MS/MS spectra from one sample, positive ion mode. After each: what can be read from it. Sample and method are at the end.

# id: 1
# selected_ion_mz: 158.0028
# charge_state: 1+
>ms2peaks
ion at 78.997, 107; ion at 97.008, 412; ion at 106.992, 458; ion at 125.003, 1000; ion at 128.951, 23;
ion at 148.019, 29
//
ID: No confident match or formula. Retention time: 349 s.

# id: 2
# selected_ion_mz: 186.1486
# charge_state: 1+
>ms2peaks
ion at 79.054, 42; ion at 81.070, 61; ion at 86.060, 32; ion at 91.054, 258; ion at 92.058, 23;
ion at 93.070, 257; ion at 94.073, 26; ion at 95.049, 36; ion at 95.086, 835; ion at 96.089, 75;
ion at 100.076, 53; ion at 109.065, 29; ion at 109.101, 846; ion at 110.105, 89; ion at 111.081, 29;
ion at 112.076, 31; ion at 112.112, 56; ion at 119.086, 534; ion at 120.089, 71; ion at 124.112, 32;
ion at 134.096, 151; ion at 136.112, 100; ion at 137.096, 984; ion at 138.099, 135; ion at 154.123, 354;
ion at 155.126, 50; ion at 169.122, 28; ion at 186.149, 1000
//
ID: Composition C10H20NO2+; not identified further. Retention time: 350 s.
Peak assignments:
  186.149 = precursor
  154.123 = C9H16NO+ (loss of CH4O)
  137.096 = C9H13O+ (loss of CH7NO)
  136.112 = C9H14N+ (loss of CH6O2)
  134.096 = C9H12N+ (loss of CH8O2)
  119.086 = C9H11+ (loss of CH9NO2)
  112.112 = C7H14N+ (loss of C3H6O2)
  109.101 = C8H13+ (loss of C2H7NO2)
  100.076 = C5H10NO+ (loss of C5H10O)
  95.086 = C7H11+ (loss of C3H9NO2)
  93.070 = C7H9+ (loss of C3H11NO2)
  91.054 = C7H7+ (loss of C3H13NO2)
  81.070 = C6H9+ (loss of C4H11NO2)
  79.054 = C6H7+ (loss of C4H13NO2)

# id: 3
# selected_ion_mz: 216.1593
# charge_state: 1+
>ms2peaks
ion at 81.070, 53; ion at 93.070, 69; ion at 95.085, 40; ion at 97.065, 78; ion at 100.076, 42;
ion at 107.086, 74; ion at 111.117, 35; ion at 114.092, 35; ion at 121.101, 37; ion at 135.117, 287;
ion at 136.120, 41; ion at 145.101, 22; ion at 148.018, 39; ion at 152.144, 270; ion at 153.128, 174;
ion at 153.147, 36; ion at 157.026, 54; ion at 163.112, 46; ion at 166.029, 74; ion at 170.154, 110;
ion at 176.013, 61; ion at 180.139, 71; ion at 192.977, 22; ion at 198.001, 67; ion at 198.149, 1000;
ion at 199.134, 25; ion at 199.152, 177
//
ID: C11H22NO3+; most likely C11H21NO3 as [M+H]+. No structure assigned. Retention time: 353 s.
Peak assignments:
  198.149 = C11H20NO2+ (loss of H2O)
  180.139 = C11H18NO+ (loss of 2 H2O)
  170.154 = C10H20NO+ (loss of CH2O2)
  163.112 = C11H15O+ (loss of 2 H2O + NH3)
  153.128 = C10H17O+ (loss of CH5NO2)
  152.144 = C10H18N+ (loss of CH2O2 + H2O)
  135.117 = C10H15+ (loss of CH7NO3)
  107.086 = C8H11+ (loss of C3H11NO3)
  100.076 = C5H10NO+ (loss of C6H12O2)
  97.065 = C6H9O+ (loss of C5H13NO2)
  95.085 = C7H11+ (loss of C4H11NO3)
  93.070 = C7H9+ (loss of C4H13NO3)
  81.070 = C6H9+ (loss of C5H13NO3)
Possible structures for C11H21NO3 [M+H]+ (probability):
  11-amino-11-oxoundecanoic acid, NC(=O)CCCCCCCCCC(=O)O (in silico) 0.19
  11-amino-2-oxoundecanoic acid, NCCCCCCCCCC(=O)C(=O)O 0.03
  other 0.78

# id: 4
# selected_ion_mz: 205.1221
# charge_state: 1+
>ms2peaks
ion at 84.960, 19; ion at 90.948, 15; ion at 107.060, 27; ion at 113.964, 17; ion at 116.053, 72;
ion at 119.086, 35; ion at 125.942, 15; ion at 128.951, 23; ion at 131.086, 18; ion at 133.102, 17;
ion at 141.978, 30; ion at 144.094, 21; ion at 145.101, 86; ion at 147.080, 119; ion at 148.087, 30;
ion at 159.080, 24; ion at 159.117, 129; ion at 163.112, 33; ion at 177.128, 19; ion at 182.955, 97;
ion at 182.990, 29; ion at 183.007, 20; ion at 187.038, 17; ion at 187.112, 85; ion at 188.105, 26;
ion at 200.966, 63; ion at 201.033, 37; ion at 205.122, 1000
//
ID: Composition C13H17O2+; not identified further. Retention time: 361 s.
Peak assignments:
  205.122 = precursor
  187.112 = C13H15O+ (loss of H2O)
  177.128 = C12H17O+ (loss of CO)
  163.112 = C11H15O+ (loss of C2H2O)
  159.117 = C12H15+ (loss of CH2O2)
  159.080 = C11H11O+ (loss of C2H6O)
  147.080 = C10H11O+ (loss of C3H6O)
  145.101 = C11H13+ (loss of C2H4O2)
  144.094 = C11H12+•
  133.102 = C10H13+ (loss of C3H4O2)
  131.086 = C10H11+ (loss of C3H6O2)
  119.086 = C9H11+ (loss of C4H6O2)

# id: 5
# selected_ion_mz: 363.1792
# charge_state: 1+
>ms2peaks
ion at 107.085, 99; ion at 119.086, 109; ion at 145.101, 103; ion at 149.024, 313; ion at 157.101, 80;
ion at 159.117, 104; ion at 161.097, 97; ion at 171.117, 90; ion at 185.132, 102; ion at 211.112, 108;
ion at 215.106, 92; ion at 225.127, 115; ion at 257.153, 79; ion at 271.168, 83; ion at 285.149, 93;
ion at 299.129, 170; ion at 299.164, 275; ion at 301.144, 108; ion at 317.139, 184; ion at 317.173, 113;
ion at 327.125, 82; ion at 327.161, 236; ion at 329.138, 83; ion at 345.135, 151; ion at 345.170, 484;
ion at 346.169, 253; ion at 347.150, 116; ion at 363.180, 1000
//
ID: Composition C20H27O6+; not identified further. Retention time: 362 s.
Peak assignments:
  363.180 = precursor
  347.150 = C19H23O6+ (loss of CH4)
  345.170 = C20H25O5+ (loss of H2O)
  329.138 = C19H21O5+ (loss of CH6O)
  327.161 = C20H23O4+ (loss of 2 H2O)
  317.139 = C18H21O5+ (loss of C2H6O)
  301.144 = C18H21O4+ (loss of C2H6O2)
  299.164 = C19H23O3+ (loss of CH2O2 + H2O)
  299.129 = C18H19O4+ (loss of C2H8O2)
  285.149 = C18H21O3+ (loss of C2H6O3)
  271.168 = C18H23O2+ (loss of C2H4O4)
  257.153 = C17H21O2+ (loss of C3H6O4)
  225.127 = C16H17O+ (loss of C4H10O5)
  215.106 = C14H15O2+ (loss of C6H12O4)
  211.112 = C15H15O+ (loss of C5H12O5)
  185.132 = C14H17+ (loss of C6H10O6)
  171.117 = C13H15+ (loss of C7H12O6)
  161.097 = C11H13O+
  159.117 = C12H15+
  157.101 = C12H13+
  149.024 = C8H5O3+
  145.101 = C11H13+
  119.086 = C9H11+
  107.085 = C8H11+

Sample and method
Source given for the study: environmental samples
Acquired on: Q Exactive
Preparation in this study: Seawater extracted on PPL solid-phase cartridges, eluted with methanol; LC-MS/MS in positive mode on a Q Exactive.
Sample: method: positive mode; material: seawater dissolved organic matter; extract: PPL solid-phase extraction
Project: Marine DOM Hawaii K-Bay Survey
